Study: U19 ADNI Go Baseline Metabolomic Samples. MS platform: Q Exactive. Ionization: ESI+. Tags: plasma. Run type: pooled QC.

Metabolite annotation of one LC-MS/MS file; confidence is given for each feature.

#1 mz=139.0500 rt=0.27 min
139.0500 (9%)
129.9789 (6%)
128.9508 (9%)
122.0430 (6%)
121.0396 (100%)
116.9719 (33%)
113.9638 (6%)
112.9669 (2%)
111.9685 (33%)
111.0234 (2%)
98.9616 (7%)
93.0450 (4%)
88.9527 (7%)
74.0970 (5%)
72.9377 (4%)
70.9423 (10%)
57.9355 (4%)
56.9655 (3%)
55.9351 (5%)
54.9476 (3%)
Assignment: Likely formula C6H6N2O2 ([M+H]+, ion C6H7N2O2+).
Possible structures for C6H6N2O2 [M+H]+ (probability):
- Urocanic acid, O=C(O)C=Cc1cnc[nH]1, p=0.38
- 2-aminonicotinic acid, Nc1ncccc1C(=O)O, p=0.14
- something else, p=0.48

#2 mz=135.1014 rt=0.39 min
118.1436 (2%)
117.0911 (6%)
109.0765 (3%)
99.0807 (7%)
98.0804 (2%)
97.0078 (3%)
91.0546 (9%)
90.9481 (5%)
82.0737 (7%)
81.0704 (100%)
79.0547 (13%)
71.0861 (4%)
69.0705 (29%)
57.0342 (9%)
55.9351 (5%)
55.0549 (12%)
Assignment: Fragment formulas: 81.0704 C6H9+, 69.0705 C5H9+, 57.0342 C3H5O+, 55.0549 C4H7+. Likely formula C6H14O3 ([M+H]+, ion C6H15O3+).
Possible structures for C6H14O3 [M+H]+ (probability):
- Trimethylolpropane, CCC(CO)(CO)CO, p=0.27
- 1,2,6-Hexanetriol, OCCCCC(O)CO, p=0.13
- something else, p=0.60

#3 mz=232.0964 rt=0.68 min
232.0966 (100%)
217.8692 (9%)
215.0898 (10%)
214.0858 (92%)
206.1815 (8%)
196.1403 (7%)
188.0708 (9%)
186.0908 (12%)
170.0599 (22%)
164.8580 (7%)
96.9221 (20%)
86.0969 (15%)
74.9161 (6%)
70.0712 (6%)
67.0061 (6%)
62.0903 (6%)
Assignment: Composition C13H14NO3+; not identified further.
